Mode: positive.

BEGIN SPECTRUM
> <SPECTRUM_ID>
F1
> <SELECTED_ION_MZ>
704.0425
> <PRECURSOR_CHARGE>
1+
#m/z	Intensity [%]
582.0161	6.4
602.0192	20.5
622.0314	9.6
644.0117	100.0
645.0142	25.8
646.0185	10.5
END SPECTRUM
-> Level 4: C19H21ClF3N3O20 | [M+H]+. Retention 37 s.
Assigned peaks: 644.0117 C18H18ClF3NO19+ (CH4N2O lost)

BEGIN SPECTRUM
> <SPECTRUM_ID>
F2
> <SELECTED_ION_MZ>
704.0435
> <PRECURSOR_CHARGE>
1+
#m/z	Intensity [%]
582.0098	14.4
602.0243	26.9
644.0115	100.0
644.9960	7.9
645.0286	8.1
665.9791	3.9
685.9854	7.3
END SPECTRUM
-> Formula C19H21ClF3N3O20 ([M+H]+), rings plus double bonds: 9. No structure assigned. Retention 73 s.
Assigned peaks: 602.0243 C19H15F3NO18+; 644.0115 C18H18ClF3NO19+ (CH4N2O lost); 644.9960 C18H17ClF3O20+ (CH5N3 lost)

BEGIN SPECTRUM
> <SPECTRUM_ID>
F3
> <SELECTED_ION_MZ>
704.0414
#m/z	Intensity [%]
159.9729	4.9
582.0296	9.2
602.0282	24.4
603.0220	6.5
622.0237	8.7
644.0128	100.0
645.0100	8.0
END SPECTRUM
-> Unassigned. Retention 136 s.

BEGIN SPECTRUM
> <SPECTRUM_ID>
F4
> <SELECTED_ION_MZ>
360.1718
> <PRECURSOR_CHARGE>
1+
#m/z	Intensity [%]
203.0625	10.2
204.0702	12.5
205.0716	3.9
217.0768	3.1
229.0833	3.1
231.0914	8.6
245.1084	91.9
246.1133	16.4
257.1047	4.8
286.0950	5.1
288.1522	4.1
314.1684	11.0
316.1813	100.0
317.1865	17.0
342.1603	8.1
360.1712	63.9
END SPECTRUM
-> Ion formula C19H23FN3O3+; adduct and structure open. Class: Quinolines and derivatives. Retention 180 s.
Assigned peaks: 204.0702 C11H9FN2O+•; 231.0914 C16H11N2+; 245.1084 C14H14FN2O+; 316.1813 C18H23FN3O+ (CO2 lost); 342.1603 C19H21FN3O2+ (H2O lost); 360.1712 C19H23FN3O3+ precursor

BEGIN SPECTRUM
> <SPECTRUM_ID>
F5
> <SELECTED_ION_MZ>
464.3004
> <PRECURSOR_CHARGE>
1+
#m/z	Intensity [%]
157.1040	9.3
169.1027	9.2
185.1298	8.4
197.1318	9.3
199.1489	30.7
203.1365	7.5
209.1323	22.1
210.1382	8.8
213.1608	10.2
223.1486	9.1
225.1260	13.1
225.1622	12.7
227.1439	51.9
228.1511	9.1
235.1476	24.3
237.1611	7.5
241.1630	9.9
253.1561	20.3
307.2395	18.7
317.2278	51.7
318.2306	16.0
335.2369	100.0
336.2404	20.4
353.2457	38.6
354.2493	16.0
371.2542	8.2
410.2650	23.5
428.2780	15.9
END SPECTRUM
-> Ion C26H42NO6+, likely [M+H]+ of C26H41NO6; structure open. Class: Steroids and steroid derivatives. Retention 254 s.
Assigned peaks: 197.1318 C15H17+; 199.1489 C15H19+; 209.1323 C16H17+; 223.1486 C17H19+; 227.1439 C16H19O+; 235.1476 C18H19+; 335.2369 C24H31O+; 410.2650 C23H38O6+•; 428.2780 C26H38NO4+ (2 H2O lost)
Structure candidates for C26H41NO6 [M+H]+, most likely first: 7-oxo-glycodeoxycholate, CC(CCC(=O)NCC(=O)O)C1CCC2C3C(=O)CC4CC(O)CCC4(C)C3CC(O)C12C (0.49); not listed (0.51)

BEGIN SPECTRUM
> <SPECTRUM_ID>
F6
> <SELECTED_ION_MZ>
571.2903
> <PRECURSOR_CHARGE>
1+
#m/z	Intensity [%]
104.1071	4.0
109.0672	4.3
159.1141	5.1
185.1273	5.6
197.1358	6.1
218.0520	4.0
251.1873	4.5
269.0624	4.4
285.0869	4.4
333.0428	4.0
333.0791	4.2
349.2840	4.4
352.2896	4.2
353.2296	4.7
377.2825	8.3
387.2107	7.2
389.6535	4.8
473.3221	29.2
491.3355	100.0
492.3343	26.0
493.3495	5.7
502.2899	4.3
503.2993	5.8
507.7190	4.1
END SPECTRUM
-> Ion C27H48NaO9S+, likely [M+Na]+ of C27H48O9S; structure open. Class: Steroids and steroid derivatives. Retention 262 s.
Assigned peaks: 197.1358 C12H21S+; 473.3221 C27H46NaO5+ (H2O4S lost); 491.3355 C27H48NaO6+ (SO3 lost)
Structure candidates for C27H48O9S [M+Na]+, most likely first: 5beta-scymnol sulfate, CC(CCC(O)C(CO)COS(=O)(=O)O)C1CCC2C3C(O)CC4CC(O)CCC4(C)C3CC(O)C12C (0.30); not listed (0.70)

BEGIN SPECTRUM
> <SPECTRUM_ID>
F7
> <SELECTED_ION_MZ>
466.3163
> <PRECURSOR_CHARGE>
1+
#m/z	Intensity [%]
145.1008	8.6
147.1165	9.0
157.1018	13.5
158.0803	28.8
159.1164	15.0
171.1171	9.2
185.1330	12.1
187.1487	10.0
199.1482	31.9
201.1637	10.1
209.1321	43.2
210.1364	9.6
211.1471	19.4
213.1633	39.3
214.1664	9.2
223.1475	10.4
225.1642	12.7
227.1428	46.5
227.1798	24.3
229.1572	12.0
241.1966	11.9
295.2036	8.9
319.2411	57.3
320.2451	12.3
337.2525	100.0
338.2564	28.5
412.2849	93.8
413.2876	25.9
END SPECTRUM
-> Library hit: glycocholic acid; C26H43NO6; [M+H]+; CC(CCC(=O)NCC(=O)O)C1CCC2C3C(O)CC4CC(O)CCC4(C)C3CC(O)C12C. Class: Lipids and lipid-like molecules / Steroids and steroid derivatives. Retention 270 s.
Assigned peaks: 145.1008 C11H13+; 147.1165 C11H15+; 157.1018 C12H13+; 158.0803 C7H12NO3+ from *C(C)CCC(=O)NCC(=O)O; 159.1164 C12H15+; 171.1171 C13H15+; 185.1330 C14H17+; 187.1487 C14H19+; 199.1482 C15H19+; 201.1637 C15H21+; 209.1321 C16H17+; 211.1471 C16H19+; 213.1633 C16H21+; 223.1475 C17H19+; 225.1642 C17H21+; 227.1428 C16H19O+; 227.1798 C17H23+; 319.2411 C24H31+; 337.2525 C24H33O+; 412.2849 C26H38NO3+ (3 H2O lost)

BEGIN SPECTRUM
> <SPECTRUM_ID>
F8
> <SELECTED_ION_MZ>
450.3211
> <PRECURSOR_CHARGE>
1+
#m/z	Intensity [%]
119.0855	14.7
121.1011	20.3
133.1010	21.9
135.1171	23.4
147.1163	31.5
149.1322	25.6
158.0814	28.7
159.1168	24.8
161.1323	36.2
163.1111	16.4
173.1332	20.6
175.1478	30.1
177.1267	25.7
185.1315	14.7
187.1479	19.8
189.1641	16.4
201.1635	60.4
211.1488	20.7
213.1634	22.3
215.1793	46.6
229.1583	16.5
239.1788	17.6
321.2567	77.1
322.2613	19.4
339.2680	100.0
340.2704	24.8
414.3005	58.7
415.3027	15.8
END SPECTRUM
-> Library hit: Glycoursodeoxycholic acid; C26H43NO5; [M+H]+; CC(CCC(=O)NCC(=O)O)C1CCC2C3C(O)CC4CC(O)CCC4(C)C3CCC12C. Alternative with the same formula: glycodeoxycholic acid (CC(CCC(=O)NCC(=O)O)C1CCC2C3CCC4CC(O)CCC4(C)C3CC(O)C12C). (Lipids and lipid-like molecules > Steroids and steroid derivatives). Retention 271 s.
Assigned peaks: 119.0855 C9H11+; 121.1011 C9H13+; 133.1010 C10H13+; 135.1171 C10H15+; 147.1163 C11H15+; 149.1322 C11H17+; 158.0814 C7H12NO3+; 159.1168 C12H15+; 161.1323 C12H17+; 163.1111 C11H15O+; 173.1332 C13H17+; 175.1478 C13H19+; 177.1267 C12H17O+; 185.1315 C14H17+; 187.1479 C14H19+; 189.1641 C14H21+; 201.1635 C15H21+; 211.1488 C16H19+; 213.1634 C16H21+; 215.1793 C16H23+; 229.1583 C16H21O+; 239.1788 C18H23+; 321.2567 C24H33+; 339.2680 C24H35O+; 414.3005 C26H40NO3+ (2 H2O lost)

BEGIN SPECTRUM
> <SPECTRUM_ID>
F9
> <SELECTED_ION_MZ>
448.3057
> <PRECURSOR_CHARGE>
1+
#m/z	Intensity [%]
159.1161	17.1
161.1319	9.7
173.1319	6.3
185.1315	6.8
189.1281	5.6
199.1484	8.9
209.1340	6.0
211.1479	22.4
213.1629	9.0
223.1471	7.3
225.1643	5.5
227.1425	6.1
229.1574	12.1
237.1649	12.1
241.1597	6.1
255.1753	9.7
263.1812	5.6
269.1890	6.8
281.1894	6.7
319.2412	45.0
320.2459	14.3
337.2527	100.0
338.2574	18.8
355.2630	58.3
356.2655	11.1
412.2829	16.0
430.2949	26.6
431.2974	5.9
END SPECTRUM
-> Ion formula C26H42NO5+; adduct and structure open. Class: Steroids and steroid derivatives. Retention 281 s.
Assigned peaks: 159.1161 C12H15+; 161.1319 C12H17+; 173.1319 C13H17+; 185.1315 C14H17+; 189.1281 C13H17O+; 199.1484 C15H19+; 211.1479 C16H19+; 213.1629 C16H21+; 223.1471 C17H19+; 225.1643 C17H21+; 227.1425 C16H19O+; 241.1597 C17H21O+; 255.1753 C18H23O+; 269.1890 C19H25O+; 319.2412 C24H31+; 337.2527 C24H33O+; 355.2630 C24H35O2+ (C2H7NO3 lost); 412.2829 C26H38NO3+ (2 H2O lost); 430.2949 C26H40NO4+ (H2O lost)

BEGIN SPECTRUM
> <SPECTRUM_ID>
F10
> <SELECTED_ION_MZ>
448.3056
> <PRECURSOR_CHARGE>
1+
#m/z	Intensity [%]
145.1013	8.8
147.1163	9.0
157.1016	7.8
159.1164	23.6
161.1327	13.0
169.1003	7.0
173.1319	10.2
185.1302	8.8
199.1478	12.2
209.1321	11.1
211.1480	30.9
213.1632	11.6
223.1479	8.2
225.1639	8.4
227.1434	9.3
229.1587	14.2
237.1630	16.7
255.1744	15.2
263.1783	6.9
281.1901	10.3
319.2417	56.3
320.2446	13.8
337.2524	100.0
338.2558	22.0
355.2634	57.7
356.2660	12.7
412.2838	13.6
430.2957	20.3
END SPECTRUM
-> Ion formula C26H42NO5+; adduct and structure open. Class: Steroids and steroid derivatives. Retention 283 s.
Assigned peaks: 145.1013 C11H13+; 147.1163 C11H15+; 157.1016 C12H13+; 159.1164 C12H15+; 161.1327 C12H17+; 169.1003 C13H13+; 173.1319 C13H17+; 199.1478 C15H19+; 209.1321 C16H17+; 211.1480 C16H19+; 213.1632 C16H21+; 223.1479 C17H19+; 225.1639 C17H21+; 227.1434 C16H19O+; 229.1587 C16H21O+; 237.1630 C18H21+; 255.1744 C18H23O+; 319.2417 C24H31+; 337.2524 C24H33O+; 355.2634 C24H35O2+ (C2H7NO3 lost); 412.2838 C26H38NO3+ (2 H2O lost); 430.2957 C26H40NO4+ (H2O lost)

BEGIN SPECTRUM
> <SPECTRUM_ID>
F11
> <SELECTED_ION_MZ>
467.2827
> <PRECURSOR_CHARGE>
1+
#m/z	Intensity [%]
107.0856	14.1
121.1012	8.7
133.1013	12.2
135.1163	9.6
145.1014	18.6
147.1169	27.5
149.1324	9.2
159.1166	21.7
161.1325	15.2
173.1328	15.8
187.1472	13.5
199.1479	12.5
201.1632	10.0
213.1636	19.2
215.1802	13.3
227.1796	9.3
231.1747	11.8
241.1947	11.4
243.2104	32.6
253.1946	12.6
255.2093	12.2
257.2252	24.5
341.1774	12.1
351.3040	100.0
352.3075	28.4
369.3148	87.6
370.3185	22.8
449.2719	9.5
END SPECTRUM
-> Level 3: related to the [M+H-2H2O]+ ion of a known compound, CC(CCCC(C)(O)COS(=O)(=O)O)C1CCC2C3C(O)CC4CC(O)CCC4(C)C3CC(O)C12C, with -CH2O (-30.0106 Da). Ion formula C26H43O5S+. The formula is firmer than the structure. Retention 295 s.
Assigned peaks: 107.0856 C8H11+; 121.1012 C9H13+; 133.1013 C10H13+; 135.1163 C10H15+; 145.1014 C11H13+; 147.1169 C11H15+; 149.1324 C11H17+; 159.1166 C12H15+; 161.1325 C12H17+; 173.1328 C13H17+; 187.1472 C14H19+; 199.1479 C15H19+; 201.1632 C15H21+; 213.1636 C16H21+; 215.1802 C16H23+; 227.1796 C17H23+; 241.1947 C18H25+; 243.2104 C18H27+; 253.1946 C19H25+; 257.2252 C19H29+; 369.3148 C26H41O+ (H2O4S lost); 449.2719 C26H41O4S+ (H2O lost)

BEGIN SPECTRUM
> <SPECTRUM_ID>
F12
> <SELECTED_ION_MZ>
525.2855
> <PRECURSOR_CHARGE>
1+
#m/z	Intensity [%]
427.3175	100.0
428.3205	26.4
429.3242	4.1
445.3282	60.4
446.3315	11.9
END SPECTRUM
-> Ion C26H46NaO7S+, likely [M+Na]+ of C26H46O7S; structure open. Class: Steroids and steroid derivatives. Retention 298 s.
Assigned peaks: 427.3175 C26H44NaO3+ (H2O4S lost); 445.3282 C26H46NaO4+ (SO3 lost)

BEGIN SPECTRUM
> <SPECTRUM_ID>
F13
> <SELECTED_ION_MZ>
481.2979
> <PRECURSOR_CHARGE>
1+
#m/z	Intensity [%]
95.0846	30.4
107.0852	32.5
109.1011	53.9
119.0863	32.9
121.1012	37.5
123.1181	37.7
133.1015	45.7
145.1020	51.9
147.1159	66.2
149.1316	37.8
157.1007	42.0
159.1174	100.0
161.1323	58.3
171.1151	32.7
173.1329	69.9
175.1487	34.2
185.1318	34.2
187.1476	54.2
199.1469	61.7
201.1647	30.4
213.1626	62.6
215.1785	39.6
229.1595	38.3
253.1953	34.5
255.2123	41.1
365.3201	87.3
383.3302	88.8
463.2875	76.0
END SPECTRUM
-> Ion C27H45O5S+, likely [M+H-2H2O]+ of C27H48O7S; structure open. Class: Steroids and steroid derivatives. Retention 299 s.
Assigned peaks: 95.0846 C7H11+; 107.0852 C8H11+; 109.1011 C8H13+; 119.0863 C9H11+; 121.1012 C9H13+; 133.1015 C10H13+; 145.1020 C11H13+; 147.1159 C11H15+; 149.1316 C11H17+; 157.1007 C12H13+; 159.1174 C12H15+; 161.1323 C12H17+; 173.1329 C13H17+; 175.1487 C13H19+; 185.1318 C14H17+; 187.1476 C14H19+; 201.1647 C15H21+; 215.1785 C16H23+; 229.1595 C16H21O+; 253.1953 C19H25+; 383.3302 C27H43O+ (H2O4S lost); 463.2875 C27H43O4S+ (H2O lost)
Structure candidates for C27H48O7S [M+H-2H2O]+, most likely first: CC(CCCC(C)C1CCC2C3C(O)CC4CC(O)CCC4(C)C3CC(O)C12C)COS(=O)(=O)O (in silico) (0.10); not listed (0.90)

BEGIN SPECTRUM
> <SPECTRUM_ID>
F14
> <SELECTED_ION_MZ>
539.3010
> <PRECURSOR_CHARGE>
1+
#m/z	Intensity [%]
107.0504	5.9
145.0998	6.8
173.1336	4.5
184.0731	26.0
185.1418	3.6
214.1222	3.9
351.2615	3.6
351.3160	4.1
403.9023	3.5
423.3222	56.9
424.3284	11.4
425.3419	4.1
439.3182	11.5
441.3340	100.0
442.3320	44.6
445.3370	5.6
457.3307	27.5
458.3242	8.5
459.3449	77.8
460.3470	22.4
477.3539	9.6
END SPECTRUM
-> Ion C27H48NaO7S+, likely [M+Na]+ of C27H48O7S; structure open. Class: Steroids and steroid derivatives. Retention 300 s.
Assigned peaks: 184.0731 C9H12O4+•; 441.3340 C27H46NaO3+ (H2O4S lost); 457.3307 C27H46NaO4+ (H2O3S lost); 459.3449 C27H48NaO4+ (SO3 lost)
Structure candidates for C27H48O7S [M+Na]+, most likely first: CC(C)C(CCC(C)C1CC(O)C2C3CC(O)C4CC(O)CCC4(C)C3CCC12C)OS(=O)(=O)O (0.07); CC(C)C(CCC(C)C1CCC2C3C(O)CC4CC(O)CCC4(C)C3CC(O)C12C)OS(=O)(=O)O (in silico) (0.03); not listed (0.90)

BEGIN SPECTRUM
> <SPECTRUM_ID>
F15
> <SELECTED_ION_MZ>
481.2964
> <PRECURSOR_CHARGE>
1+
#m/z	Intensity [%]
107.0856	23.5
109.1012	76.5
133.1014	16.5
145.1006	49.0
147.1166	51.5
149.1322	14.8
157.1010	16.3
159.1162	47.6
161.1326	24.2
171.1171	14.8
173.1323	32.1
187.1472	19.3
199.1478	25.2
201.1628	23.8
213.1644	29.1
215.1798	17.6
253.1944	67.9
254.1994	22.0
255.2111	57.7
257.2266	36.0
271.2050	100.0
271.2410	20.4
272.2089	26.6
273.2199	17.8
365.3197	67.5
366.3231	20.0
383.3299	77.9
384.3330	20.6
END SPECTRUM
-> Level 3: related to the [M+H-H2O]+ ion of CARP toxin, CC(CCCC(CO)COS(=O)(=O)O)C1CCC2C3C(O)CC4CC(O)CCC4(C)C3CC(O)C12C, with -H2O2 (-34.0055 Da). That gives C27H45O5S+. The link is tentative. Retention 304 s.
Assigned peaks: 107.0856 C8H11+; 109.1012 C8H13+; 133.1014 C10H13+; 145.1006 C11H13+; 147.1166 C11H15+; 149.1322 C11H17+; 157.1010 C12H13+; 159.1162 C12H15+; 161.1326 C12H17+; 171.1171 C13H15+; 173.1323 C13H17+; 187.1472 C14H19+; 199.1478 C15H19+; 201.1628 C15H21+; 213.1644 C16H21+; 215.1798 C16H23+; 253.1944 C19H25+; 255.2111 C19H27+; 257.2266 C19H29+; 271.2050 C19H27O+; 271.2410 C20H31+; 383.3299 C27H43O+ (H2O4S lost)

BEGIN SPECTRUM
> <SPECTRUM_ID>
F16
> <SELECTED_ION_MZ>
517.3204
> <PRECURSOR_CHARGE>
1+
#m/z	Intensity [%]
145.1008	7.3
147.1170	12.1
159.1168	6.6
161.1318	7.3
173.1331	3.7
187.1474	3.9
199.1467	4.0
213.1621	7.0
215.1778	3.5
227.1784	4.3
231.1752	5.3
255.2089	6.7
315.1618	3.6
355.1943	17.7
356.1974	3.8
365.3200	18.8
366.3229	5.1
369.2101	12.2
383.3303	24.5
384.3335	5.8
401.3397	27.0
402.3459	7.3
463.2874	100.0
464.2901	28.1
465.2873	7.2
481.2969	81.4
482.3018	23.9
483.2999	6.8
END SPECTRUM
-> Ion C27H49O7S+, likely [M+H]+ of C27H48O7S; structure open. Class: Steroids and steroid derivatives. Retention 309 s.
Assigned peaks: 145.1008 C11H13+; 147.1170 C11H15+; 159.1168 C12H15+; 161.1318 C12H17+; 227.1784 C17H23+; 231.1752 C16H23O+; 355.1943 C19H31O4S+; 369.2101 C20H33O4S+; 463.2874 C27H43O4S+ (3 H2O lost); 465.2873 C23H45O7S+ (C4H4 lost); 481.2969 C27H45O5S+ (2 H2O lost)
Structure candidates for C27H48O7S [M+H]+, most likely first: CC(CCCC(C)C1CCC2C3C(O)CC4CC(O)CCC4(C)C3CC(O)C12C)COS(=O)(=O)O (in silico) (0.11); not listed (0.89)

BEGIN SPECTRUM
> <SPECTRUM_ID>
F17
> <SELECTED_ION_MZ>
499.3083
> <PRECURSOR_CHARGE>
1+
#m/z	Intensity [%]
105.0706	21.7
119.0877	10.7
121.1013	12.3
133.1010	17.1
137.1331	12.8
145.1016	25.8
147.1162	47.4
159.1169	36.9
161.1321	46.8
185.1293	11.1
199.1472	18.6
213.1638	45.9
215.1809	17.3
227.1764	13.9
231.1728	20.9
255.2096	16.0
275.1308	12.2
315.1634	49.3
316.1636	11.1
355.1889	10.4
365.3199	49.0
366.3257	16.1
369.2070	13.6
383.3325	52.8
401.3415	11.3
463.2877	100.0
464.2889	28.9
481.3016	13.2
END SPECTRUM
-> Ion formula C27H47O6S+; adduct and structure open. Class: Steroids and steroid derivatives. Retention 312 s.
Assigned peaks: 105.0706 C8H9+; 121.1013 C9H13+; 133.1010 C10H13+; 137.1331 C10H17+; 145.1016 C11H13+; 147.1162 C11H15+; 159.1169 C12H15+; 161.1321 C12H17+; 199.1472 C15H19+; 213.1638 C16H21+; 255.2096 C19H27+; 275.1308 C13H23O4S+; 315.1634 C16H27O4S+; 383.3325 C24H47OS+; 401.3415 C27H45O2+ (H2O4S lost); 463.2877 C27H43O4S+ (2 H2O lost)

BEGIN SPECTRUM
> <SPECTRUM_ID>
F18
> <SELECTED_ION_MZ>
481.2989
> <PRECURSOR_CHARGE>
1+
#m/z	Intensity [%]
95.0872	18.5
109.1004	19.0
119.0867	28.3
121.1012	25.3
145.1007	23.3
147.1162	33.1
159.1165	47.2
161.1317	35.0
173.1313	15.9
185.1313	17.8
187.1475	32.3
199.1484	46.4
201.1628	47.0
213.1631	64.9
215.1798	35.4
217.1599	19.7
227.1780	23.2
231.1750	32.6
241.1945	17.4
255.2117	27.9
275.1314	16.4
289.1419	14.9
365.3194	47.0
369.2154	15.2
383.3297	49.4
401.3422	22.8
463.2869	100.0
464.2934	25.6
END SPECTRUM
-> Ion C27H45O5S+, likely [M+H-2H2O]+ of C27H48O7S; structure open. Class: Steroids and steroid derivatives. Retention 340 s.
Assigned peaks: 109.1004 C8H13+; 121.1012 C9H13+; 145.1007 C11H13+; 147.1162 C11H15+; 159.1165 C12H15+; 161.1317 C12H17+; 187.1475 C14H19+; 199.1484 C15H19+; 201.1628 C15H21+; 213.1631 C16H21+; 215.1798 C16H23+; 231.1750 C16H23O+; 241.1945 C18H25+; 255.2117 C19H27+; 275.1314 C13H23O4S+; 383.3297 C27H43O+ (H2O4S lost); 401.3422 C27H45O2+ (SO3 lost); 463.2869 C27H43O4S+ (H2O lost); 464.2934 C27H44O4S+•
Structure candidates for C27H48O7S [M+H-2H2O]+, most likely first: CC(CCCC(C)C1CCC2C3C(O)CC4CC(O)CCC4(C)C3CC(O)C12C)COS(=O)(=O)O (in silico) (0.10); not listed (0.90)

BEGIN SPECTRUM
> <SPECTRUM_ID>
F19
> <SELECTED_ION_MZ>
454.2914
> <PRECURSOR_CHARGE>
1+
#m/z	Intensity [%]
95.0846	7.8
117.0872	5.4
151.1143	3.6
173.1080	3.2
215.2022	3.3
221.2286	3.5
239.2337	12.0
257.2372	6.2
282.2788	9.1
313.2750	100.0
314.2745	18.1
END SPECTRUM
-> Lipid: LPE 16:0 (C21H44NO7P, [M+H]+). Retention 342 s.
Assigned peaks: 95.0846 C7H11+; 282.2788 C18H36NO+; 313.2750 C19H37O3+

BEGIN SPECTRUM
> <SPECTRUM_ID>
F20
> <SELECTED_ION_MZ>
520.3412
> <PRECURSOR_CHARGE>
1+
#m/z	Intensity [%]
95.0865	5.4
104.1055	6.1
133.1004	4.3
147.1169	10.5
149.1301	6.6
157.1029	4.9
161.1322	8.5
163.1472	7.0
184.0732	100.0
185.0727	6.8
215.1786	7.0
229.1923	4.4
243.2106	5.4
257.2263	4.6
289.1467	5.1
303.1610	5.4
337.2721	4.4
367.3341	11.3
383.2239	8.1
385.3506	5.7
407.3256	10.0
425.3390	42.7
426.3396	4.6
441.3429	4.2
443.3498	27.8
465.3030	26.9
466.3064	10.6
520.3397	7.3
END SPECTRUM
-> Level 3: LPC 18:2 | C26H50NO7P | [M+H]+. The chain is known only by its carbons and double bonds. Retention 344 s.
Assigned peaks: 95.0865 C7H11+; 133.1004 C10H13+; 147.1169 C11H15+; 161.1322 C12H17+; 163.1472 C12H19+; 184.0732 C5H15NO4P+; 215.1786 C16H23+; 243.2106 C18H27+; 257.2263 C19H29+; 337.2721 C21H37O3+; 520.3397 C26H51NO7P+ precursor

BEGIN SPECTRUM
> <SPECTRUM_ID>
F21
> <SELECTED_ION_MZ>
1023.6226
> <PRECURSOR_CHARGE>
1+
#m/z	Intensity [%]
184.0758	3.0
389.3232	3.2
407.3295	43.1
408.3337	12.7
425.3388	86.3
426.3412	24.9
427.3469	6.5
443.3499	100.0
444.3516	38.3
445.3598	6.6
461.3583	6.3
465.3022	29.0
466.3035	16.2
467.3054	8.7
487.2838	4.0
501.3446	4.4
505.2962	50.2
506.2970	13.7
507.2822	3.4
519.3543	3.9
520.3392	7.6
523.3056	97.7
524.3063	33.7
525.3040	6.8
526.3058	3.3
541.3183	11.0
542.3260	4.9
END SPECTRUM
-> Ion C54H96NaO12S2+, likely [2M+Na]+ of C27H48O6S; structure open. Class: Steroids and steroid derivatives. Another ion of the same compound would help confirm this. Retention 346 s.
Assigned peaks: 425.3388 C27H46NaO2+; 461.3583 C27H50NaO4+; 466.3035 C28H43NaO4+•; 501.3446 C28H53O3S2+

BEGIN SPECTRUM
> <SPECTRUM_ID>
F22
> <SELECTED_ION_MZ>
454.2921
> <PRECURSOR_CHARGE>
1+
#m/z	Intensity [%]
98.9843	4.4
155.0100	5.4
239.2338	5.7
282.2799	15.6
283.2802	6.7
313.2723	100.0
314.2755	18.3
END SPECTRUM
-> LPE 16:0, C21H44NO7P, [M+H]+; lysophosphatidylethanolamine by its class-specific fragments. Retention 348 s.
Assigned peaks: 98.9843 H4O4P+; 155.0100 C3H8O5P+; 282.2799 C18H36NO+; 313.2723 C19H37O3+

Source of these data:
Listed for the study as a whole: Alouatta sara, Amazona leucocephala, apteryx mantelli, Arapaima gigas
Acquired on: maXis
Extract: methanol, 6x diluted
Method: Kinetex Polar C18, qTOF maXis, positive mode
Data set: FB-IIN-GNPS Bile acids animal extracts 88 pos
